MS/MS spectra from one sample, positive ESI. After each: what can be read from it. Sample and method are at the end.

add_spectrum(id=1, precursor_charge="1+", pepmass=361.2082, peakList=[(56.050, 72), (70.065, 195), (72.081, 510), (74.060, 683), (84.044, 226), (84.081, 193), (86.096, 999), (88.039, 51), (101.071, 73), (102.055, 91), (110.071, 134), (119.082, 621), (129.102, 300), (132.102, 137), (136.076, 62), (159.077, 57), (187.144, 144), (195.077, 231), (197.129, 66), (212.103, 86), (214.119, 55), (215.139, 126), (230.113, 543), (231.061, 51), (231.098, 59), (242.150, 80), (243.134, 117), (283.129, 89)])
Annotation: Ion C15H29N4O6+, likely [M+H]+ of C15H28N4O6; structure open. Confidence 0.78. RT = 0.9 min.
Assigned peaks: m/z 283.129 C13H19N2O5+ | m/z 243.134 C11H19N2O4+ | m/z 242.150 C11H20N3O3+ | m/z 231.098 C9H15N2O5+ | m/z 231.061 C8H11N2O6+ | m/z 230.113 C9H16N3O4+ | m/z 215.139 C10H19N2O3+ | m/z 214.119 C9H16N3O3+ | m/z 212.103 C9H14N3O3+ | m/z 197.129 C10H17N2O2+ | m/z 195.077 C9H11N2O3+ | m/z 187.144 C9H19N2O2+ | m/z 159.077 C6H11N2O3+ | m/z 136.076 C8H10NO+ | m/z 132.102 C6H14NO2+ | m/z 119.082 C4H11N2O2+ | m/z 110.071 C5H8N3+ | m/z 102.055 C4H8NO2+ | m/z 101.071 C4H9N2O+ | m/z 88.039 C3H6NO2+ | m/z 86.096 C5H12N+ | m/z 84.081 C5H10N+ | m/z 84.044 C4H6NO+ | m/z 74.060 C3H8NO+ | m/z 72.081 C4H10N+ | m/z 70.065 C4H8N+ | m/z 56.050 C3H6N+

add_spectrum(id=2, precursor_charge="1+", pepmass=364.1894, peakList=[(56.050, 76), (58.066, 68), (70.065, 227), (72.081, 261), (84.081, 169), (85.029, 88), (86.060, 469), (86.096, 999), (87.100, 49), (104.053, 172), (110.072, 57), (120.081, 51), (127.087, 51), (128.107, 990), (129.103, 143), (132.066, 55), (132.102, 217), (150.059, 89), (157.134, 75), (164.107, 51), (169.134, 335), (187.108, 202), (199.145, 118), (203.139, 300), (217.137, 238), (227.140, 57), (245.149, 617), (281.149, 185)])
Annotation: Ion C15H30N3O5S+, likely [M+H]+ of C15H29N3O5S; structure open. Confidence 0.93. RT = 1.1 min.
Assigned peaks: m/z 281.149 C14H21N2O4+ | m/z 245.149 C11H21N2O4+ | m/z 227.140 C11H19N2O3+ | m/z 217.137 C10H21N2OS+ | m/z 203.139 C9H19N2O3+ | m/z 199.145 C10H19N2O2+ | m/z 187.108 C8H15N2O3+ | m/z 169.134 C9H17N2O+ | m/z 164.107 C10H14NO+ | m/z 157.134 C8H17N2O+ | m/z 150.059 C5H12NO2S+ | m/z 132.102 C6H14NO2+ | m/z 132.066 C5H10NO3+ | m/z 128.107 C7H14NO+ | m/z 127.087 C6H11N2O+ | m/z 120.081 C8H10N+ | m/z 110.072 C5H8N3+ | m/z 104.053 C4H10NS+ | m/z 86.096 C5H12N+ | m/z 86.060 C4H8NO+ | m/z 85.029 C4H5O2+ | m/z 84.081 C5H10N+ | m/z 72.081 C4H10N+ | m/z 70.065 C4H8N+ | m/z 58.066 C3H8N+ | m/z 56.050 C3H6N+

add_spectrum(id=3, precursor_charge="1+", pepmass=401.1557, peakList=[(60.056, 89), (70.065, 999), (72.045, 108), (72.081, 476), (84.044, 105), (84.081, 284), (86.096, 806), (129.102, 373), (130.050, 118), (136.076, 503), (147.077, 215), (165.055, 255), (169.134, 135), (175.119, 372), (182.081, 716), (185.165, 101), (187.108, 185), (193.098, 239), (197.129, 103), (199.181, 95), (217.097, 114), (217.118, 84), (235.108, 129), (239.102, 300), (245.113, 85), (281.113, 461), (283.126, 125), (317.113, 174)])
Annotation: Ion C17H25N2O9+, likely [M+H]+ of C17H24N2O9; structure open. Confidence 0.92. RT = 0.5 min.
Assigned peaks: m/z 317.113 C16H17N2O5+ | m/z 281.113 C13H17N2O5+ | m/z 245.113 C10H17N2O5+ | m/z 239.102 C11H15N2O4+ | m/z 235.108 C12H15N2O3+ | m/z 217.118 C9H17N2O4+ | m/z 217.097 C12H13N2O2+ | m/z 197.129 C10H17N2O2+ | m/z 193.098 C10H13N2O2+ | m/z 187.108 C8H15N2O3+ | m/z 185.165 C10H21N2O+ | m/z 182.081 C9H12NO3+ | m/z 169.134 C9H17N2O+ | m/z 165.055 C9H9O3+ | m/z 147.077 C5H11N2O3+ | m/z 136.076 C8H10NO+ | m/z 130.050 C5H8NO3+ | m/z 86.096 C5H12N+ | m/z 84.081 C5H10N+ | m/z 84.044 C4H6NO+ | m/z 72.081 C4H10N+ | m/z 72.045 C3H6NO+ | m/z 70.065 C4H8N+

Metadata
Source: Enterococcus faecium
MS platform: Q Exactive
Preparation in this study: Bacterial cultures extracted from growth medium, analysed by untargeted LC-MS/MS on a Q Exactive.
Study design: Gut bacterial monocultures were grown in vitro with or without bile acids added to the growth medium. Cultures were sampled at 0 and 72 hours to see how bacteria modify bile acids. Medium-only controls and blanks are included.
This injection: time: 0 h; strain: G000174395 | Enterococcus faecium TX1330; material: bacterial culture; treatment: no bile acids (control)
Dataset: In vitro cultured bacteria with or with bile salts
